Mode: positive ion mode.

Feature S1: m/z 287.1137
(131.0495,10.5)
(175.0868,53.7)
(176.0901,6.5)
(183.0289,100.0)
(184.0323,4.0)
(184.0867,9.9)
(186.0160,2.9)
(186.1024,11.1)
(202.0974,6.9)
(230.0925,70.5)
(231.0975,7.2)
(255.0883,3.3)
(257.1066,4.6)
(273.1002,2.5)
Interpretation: Not annotated. Retention 576 s. CE 30.

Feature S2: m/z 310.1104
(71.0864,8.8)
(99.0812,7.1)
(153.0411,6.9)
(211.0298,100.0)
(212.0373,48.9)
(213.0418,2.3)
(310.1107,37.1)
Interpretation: Ion formula C15H20NO4S+; adduct and structure open. This ion alone may not settle the call. Retention 576 s. CE 30.
Assigned peaks: m/z 71.0864 C5H11+; m/z 99.0812 C6H11O+; m/z 211.0298 C9H9NO3S+•; m/z 212.0373 C9H10NO3S+ loss of C6H10O; m/z 310.1107 C15H20NO4S+ (precursor)

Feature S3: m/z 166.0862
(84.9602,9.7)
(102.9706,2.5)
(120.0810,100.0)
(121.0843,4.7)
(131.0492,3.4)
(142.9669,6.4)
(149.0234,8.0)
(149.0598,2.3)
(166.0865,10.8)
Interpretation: Ion formula C9H12NO2+; adduct and structure open. Retention 577 s. CE 30.
Assigned peaks: m/z 120.0810 C8H10N+ loss of CH2O2; m/z 166.0865 C9H12NO2+ (precursor)

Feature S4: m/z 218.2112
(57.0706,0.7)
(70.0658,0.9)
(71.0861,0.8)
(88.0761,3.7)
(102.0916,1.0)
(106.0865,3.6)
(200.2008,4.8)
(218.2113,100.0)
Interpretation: Ion formula C12H28NO2+; adduct and structure open. Retention 578 s. CE 30.
Assigned peaks: m/z 57.0706 C4H9+; m/z 70.0658 C4H8N+; m/z 71.0861 C5H11+; m/z 88.0761 C4H10NO+; m/z 102.0916 C5H12NO+; m/z 106.0865 C4H12NO2+; m/z 200.2008 C12H26NO+ loss of H2O; m/z 218.2113 C12H28NO2+ (precursor)

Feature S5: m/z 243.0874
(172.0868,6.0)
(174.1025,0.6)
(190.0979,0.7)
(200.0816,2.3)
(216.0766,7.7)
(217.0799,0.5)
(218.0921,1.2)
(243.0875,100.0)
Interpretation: [M+H]+ of C12H10N4O2: lumichrome, Cc1cc2nc3[nH]c(=O)[nH]c(=O)c3nc2cc1C. Likely class: Pteridines and derivatives. Retention 578 s. CE 30.
Assigned peaks: m/z 172.0868 C10H10N3+ loss of C2HNO2; m/z 200.0816 C11H10N3O+ loss of HNCO; m/z 216.0766 C11H10N3O2+ loss of HCN; m/z 243.0875 C12H11N4O2+ (precursor)
Chance of each structure for C12H10N4O2 [M+H]+: lumichrome, Cc1cc2nc3[nH]c(=O)[nH]c(=O)c3nc2cc1C: 0.95; something else: 0.05

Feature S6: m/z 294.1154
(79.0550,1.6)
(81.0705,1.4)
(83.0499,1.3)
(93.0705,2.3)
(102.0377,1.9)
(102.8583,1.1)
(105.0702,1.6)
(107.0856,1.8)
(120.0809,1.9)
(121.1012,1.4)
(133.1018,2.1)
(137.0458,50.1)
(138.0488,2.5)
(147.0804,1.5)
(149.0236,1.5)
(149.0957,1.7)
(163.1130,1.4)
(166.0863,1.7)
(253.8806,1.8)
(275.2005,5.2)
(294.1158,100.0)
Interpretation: No annotation. Retention 578 s. CE 30.

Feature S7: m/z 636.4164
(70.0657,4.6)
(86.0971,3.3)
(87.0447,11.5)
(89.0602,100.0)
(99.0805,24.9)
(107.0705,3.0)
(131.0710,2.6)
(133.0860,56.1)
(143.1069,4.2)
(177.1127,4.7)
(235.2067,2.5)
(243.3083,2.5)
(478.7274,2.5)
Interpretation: C28H62NO14+; most likely C28H58O14 as [M+NH4]+. No structure assigned. Retention 578 s. CE 30.
Assigned peaks: m/z 87.0447 C4H7O2+; m/z 89.0602 C4H9O2+; m/z 99.0805 C6H11O+; m/z 133.0860 C6H13O3+; m/z 143.1069 C8H15O2+; m/z 177.1127 C8H17O4+

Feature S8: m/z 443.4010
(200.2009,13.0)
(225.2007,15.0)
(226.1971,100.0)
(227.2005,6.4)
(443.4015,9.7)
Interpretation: No annotation. Retention 579 s. CE 30.

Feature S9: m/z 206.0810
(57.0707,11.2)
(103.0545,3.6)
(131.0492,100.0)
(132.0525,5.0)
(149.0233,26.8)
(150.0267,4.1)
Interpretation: Ion formula C11H12NO3+; adduct and structure open. Retention 580 s. CE 30.
Assigned peaks: m/z 131.0492 C9H7O+ loss of C2H5NO2; m/z 149.0233 C8H5O3+ loss of C3H7N

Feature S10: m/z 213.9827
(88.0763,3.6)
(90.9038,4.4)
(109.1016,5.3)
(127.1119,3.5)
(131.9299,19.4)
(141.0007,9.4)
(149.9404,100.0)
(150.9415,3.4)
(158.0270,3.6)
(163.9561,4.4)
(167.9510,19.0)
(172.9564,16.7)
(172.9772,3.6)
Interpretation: No confident match or formula. Retention 584 s. CE 30.

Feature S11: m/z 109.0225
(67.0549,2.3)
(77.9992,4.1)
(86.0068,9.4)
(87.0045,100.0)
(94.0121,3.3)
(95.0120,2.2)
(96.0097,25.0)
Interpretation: Unknown. Retention 585 s. CE 30.

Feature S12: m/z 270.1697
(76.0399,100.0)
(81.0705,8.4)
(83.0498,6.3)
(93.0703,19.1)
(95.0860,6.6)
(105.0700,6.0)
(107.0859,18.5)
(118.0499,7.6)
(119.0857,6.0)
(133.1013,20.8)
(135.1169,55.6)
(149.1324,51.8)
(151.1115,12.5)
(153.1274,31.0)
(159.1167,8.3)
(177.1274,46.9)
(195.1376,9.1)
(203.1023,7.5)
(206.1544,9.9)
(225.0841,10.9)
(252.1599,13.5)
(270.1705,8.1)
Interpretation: C14H24NO4+; most likely C14H23NO4 as [M+H]+. No structure assigned. Retention 588 s. CE 30.
Assigned peaks: m/z 76.0399 C2H6NO2+; m/z 81.0705 C6H9+; m/z 83.0498 C5H7O+; m/z 93.0703 C7H9+; m/z 95.0860 C7H11+; m/z 105.0700 C8H9+; m/z 107.0859 C8H11+; m/z 118.0499 C4H8NO3+; m/z 119.0857 C9H11+; m/z 133.1013 C10H13+; m/z 135.1169 C10H15+; m/z 149.1324 C11H17+; m/z 151.1115 C10H15O+; m/z 153.1274 C10H17O+; m/z 159.1167 C12H15+; m/z 177.1274 C12H17O+ loss of C2H7NO3; m/z 195.1376 C12H19O2+ loss of C2H5NO2; m/z 206.1544 C13H20NO+ loss of CH2O2 + H2O; m/z 252.1599 C14H22NO3+ loss of H2O; m/z 270.1705 C14H24NO4+ (precursor)
Chance of each structure for C14H23NO4 [M+H]+: CCCCCC1C(=O)CCC1CC(=O)NCC(=O)O (in silico): 0.12; something else: 0.88

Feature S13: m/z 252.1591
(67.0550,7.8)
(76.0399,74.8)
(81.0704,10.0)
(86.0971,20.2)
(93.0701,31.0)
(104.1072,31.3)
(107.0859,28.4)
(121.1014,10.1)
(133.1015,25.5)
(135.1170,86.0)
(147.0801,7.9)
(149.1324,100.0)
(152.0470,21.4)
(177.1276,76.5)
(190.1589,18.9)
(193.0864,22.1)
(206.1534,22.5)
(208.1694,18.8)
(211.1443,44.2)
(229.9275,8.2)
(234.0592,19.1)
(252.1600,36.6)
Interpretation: Ion formula C14H22NO3+; adduct and structure open. Retention 588 s. CE 30.
Assigned peaks: m/z 67.0550 C5H7+; m/z 76.0399 C2H6NO2+; m/z 81.0704 C6H9+; m/z 86.0971 C5H12N+; m/z 93.0701 C7H9+; m/z 104.1072 C5H14NO+; m/z 107.0859 C8H11+; m/z 121.1014 C9H13+; m/z 133.1015 C10H13+; m/z 135.1170 C10H15+; m/z 147.0801 C10H11O+; m/z 149.1324 C11H17+; m/z 152.0470 C8H8O3+•; m/z 177.1276 C12H17O+ loss of C2H5NO2; m/z 190.1589 C13H20N+ loss of CH2O3; m/z 193.0864 C11H13O3+ loss of C3H9N; m/z 206.1534 C13H20NO+ loss of CH2O2; m/z 208.1694 C13H22NO+ loss of CO2; m/z 252.1600 C14H22NO3+ (precursor)

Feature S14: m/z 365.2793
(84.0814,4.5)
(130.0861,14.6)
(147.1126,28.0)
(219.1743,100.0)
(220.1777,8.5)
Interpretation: Ion formula C21H37N2O3+; adduct and structure open. Retention 588 s. CE 30.
Assigned peaks: m/z 84.0814 C5H10N+; m/z 130.0861 C6H12NO2+; m/z 147.1126 C6H15N2O2+; m/z 219.1743 C15H23O+

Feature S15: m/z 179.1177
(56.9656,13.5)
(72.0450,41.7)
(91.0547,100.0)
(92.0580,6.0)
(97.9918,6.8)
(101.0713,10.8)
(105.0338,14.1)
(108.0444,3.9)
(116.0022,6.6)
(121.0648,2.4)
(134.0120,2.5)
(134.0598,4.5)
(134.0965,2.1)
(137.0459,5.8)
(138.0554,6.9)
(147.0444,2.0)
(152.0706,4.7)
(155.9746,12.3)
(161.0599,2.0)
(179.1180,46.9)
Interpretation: Ion formula C10H15N2O+; adduct and structure open. Retention 590 s. CE 30.
Assigned peaks: m/z 72.0450 C3H6NO+; m/z 91.0547 C7H7+ loss of C3H8N2O; m/z 101.0713 C4H9N2O+ loss of C6H6; m/z 105.0338 C7H5O+ loss of C3H10N2; m/z 134.0598 C8H8NO+ loss of C2H7N; m/z 179.1180 C10H15N2O+ (precursor)

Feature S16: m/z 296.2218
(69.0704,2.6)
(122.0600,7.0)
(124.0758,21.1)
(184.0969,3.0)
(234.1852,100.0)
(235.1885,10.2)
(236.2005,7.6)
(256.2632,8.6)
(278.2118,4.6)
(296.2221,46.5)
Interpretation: Tentative composition C17H30NO3+. Retention 593 s. CE 30.
Assigned peaks: m/z 122.0600 C7H8NO+; m/z 124.0758 C7H10NO+; m/z 234.1852 C15H24NO+ loss of C2H6O2; m/z 236.2005 C15H26NO+ loss of C2H4O2; m/z 278.2118 C17H28NO2+ loss of H2O; m/z 296.2221 C17H30NO3+ (precursor)

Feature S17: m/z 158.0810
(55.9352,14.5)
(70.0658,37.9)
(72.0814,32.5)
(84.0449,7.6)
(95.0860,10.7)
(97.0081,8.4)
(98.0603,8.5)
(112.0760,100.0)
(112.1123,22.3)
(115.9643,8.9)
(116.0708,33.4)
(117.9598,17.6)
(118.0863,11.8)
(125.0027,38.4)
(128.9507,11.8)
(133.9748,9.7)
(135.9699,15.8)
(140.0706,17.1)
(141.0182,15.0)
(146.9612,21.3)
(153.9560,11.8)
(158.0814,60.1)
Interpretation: Ion formula C7H12NO3+; adduct and structure open. Retention 595 s. CE 30.
Assigned peaks: m/z 70.0658 C4H8N+ loss of C3H4O3; m/z 72.0814 C4H10N+ loss of C3H2O3; m/z 84.0449 C4H6NO+ loss of C3H6O2; m/z 98.0603 C5H8NO+ loss of C2H4O2; m/z 112.0760 C6H10NO+ loss of CH2O2; m/z 116.0708 C5H10NO2+ loss of C2H2O; m/z 140.0706 C7H10NO2+ loss of H2O; m/z 158.0814 C7H12NO3+ (precursor)
Chance of each structure for C7H11NO3 [M+H]+: N-acetylproline, CC(=O)N1CCCC1C(=O)O: 0.21; something else: 0.79

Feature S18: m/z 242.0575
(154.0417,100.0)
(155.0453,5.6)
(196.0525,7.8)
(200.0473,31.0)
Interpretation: C11H13ClNO3+; most likely C11H12ClNO3 as [M+H]+. No structure assigned. Retention 596 s. CE 30.
Assigned peaks: m/z 154.0417 C8H9ClN+ loss of C3H4O3; m/z 196.0525 C10H11ClNO+ loss of CH2O2; m/z 200.0473 C9H11ClNO2+ loss of C2H2O
Chance of each structure for C11H12ClNO3 [M+H]+: N-acetyl-4-chlorophenylalanine, CC(=O)NC(Cc1ccc(Cl)cc1)C(=O)O: 0.19; 2-acetamido-3-(3-chlorophenyl)propanoic acid, CC(=O)NC(Cc1cccc(Cl)c1)C(=O)O: 0.09; 2-acetamido-3-(2-chlorophenyl)propanoic acid, CC(=O)NC(Cc1ccccc1Cl)C(=O)O: 0.07; something else: 0.65

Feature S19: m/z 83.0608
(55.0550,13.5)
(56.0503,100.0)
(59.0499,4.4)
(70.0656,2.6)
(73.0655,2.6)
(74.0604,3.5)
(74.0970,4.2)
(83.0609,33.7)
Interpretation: Not annotated. Retention 597 s. CE 30.

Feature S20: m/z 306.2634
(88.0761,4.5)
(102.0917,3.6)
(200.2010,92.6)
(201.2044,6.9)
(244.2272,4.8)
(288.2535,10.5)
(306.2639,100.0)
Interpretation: C16H36NO4+; most likely C16H35NO4 as [M+H]+. No structure assigned. Retention 597 s. CE 30.
Assigned peaks: m/z 88.0761 C4H10NO+; m/z 200.2010 C12H26NO+; m/z 244.2272 C14H30NO2+ loss of C2H6O2; m/z 288.2535 C16H34NO3+ loss of H2O; m/z 306.2639 C16H36NO4+ (precursor)

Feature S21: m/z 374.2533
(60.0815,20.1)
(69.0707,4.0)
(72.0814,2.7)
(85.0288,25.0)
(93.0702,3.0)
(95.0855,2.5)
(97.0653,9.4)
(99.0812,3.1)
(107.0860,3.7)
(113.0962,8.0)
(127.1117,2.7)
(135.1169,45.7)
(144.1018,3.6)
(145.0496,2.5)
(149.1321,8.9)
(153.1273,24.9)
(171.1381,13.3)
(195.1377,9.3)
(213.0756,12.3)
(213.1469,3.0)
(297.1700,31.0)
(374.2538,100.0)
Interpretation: acylcarnitine; CAR 12:1;O2; C19H35NO6; [M+H]+. Retention 597 s. CE 30.
Assigned peaks: m/z 60.0815 C3H10N+; m/z 69.0707 C5H9+; m/z 72.0814 C4H10N+; m/z 85.0288 C4H5O2+; m/z 93.0702 C7H9+; m/z 95.0855 C7H11+; m/z 97.0653 C6H9O+; m/z 99.0812 C6H11O+; m/z 107.0860 C8H11+; m/z 113.0962 C7H13O+; m/z 127.1117 C8H15O+; m/z 135.1169 C10H15+; m/z 144.1018 C7H14NO2+; m/z 145.0496 C6H9O4+; m/z 149.1321 C11H17+; m/z 153.1273 C10H17O+; m/z 171.1381 C10H19O2+; m/z 195.1377 C12H19O2+; m/z 297.1700 C16H25O5+ loss of C3H11NO; m/z 374.2538 C19H36NO6+ (precursor)

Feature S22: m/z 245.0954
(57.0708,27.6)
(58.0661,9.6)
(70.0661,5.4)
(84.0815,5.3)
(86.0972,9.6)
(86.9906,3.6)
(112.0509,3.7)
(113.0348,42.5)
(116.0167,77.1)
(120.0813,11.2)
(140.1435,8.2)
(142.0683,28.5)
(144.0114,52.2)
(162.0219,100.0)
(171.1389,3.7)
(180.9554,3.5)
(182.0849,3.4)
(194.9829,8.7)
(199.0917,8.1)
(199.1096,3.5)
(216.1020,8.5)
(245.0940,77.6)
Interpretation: No annotation. Retention 601 s. CE 30.

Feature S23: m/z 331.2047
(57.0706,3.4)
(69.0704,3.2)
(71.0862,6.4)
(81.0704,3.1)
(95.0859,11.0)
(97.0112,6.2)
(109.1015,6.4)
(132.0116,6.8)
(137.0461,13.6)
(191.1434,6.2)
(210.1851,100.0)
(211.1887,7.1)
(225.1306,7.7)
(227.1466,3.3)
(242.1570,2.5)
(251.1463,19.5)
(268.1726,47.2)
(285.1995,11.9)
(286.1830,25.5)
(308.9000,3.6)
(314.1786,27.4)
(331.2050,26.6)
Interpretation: Ion formula C16H31N2O3S+; adduct and structure open. Retention 603 s. CE 30.
Assigned peaks: m/z 71.0862 C5H11+; m/z 95.0859 C7H11+; m/z 97.0112 C5H5S+; m/z 109.1015 C8H13+; m/z 132.0116 C4H6NO2S+; m/z 191.1434 C13H19O+; m/z 210.1851 C13H24NO+; m/z 225.1306 C13H21OS+; m/z 251.1463 C15H23OS+ loss of CH8N2O2; m/z 268.1726 C15H26NOS+ loss of CH5NO2; m/z 285.1995 C15H29N2OS+ loss of CH2O2; m/z 286.1830 C15H28NO2S+ loss of CH3NO; m/z 314.1786 C16H28NO3S+ loss of NH3; m/z 331.2050 C16H31N2O3S+ (precursor)

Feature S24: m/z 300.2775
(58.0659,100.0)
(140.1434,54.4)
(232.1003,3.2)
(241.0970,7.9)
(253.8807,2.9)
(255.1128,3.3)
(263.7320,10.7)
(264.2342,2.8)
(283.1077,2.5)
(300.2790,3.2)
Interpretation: No annotation. Retention 603 s. CE 30.

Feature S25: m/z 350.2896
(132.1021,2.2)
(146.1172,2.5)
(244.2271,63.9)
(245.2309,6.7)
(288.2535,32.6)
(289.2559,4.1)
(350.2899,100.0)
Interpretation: Ion formula C18H40NO5+; adduct and structure open. Retention 604 s. CE 30.
Assigned peaks: m/z 244.2271 C14H30NO2+; m/z 288.2535 C16H34NO3+ loss of C2H6O2; m/z 350.2899 C18H40NO5+ (precursor)

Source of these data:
Organism: Mus musculus
Mass spectrometer: Thermo Q Exactive Orbitrap
Method: positive mode
Treatment: sham surgery
Time: day 21 after surgery
Strain: C57BL/6
Material: kidney
Study: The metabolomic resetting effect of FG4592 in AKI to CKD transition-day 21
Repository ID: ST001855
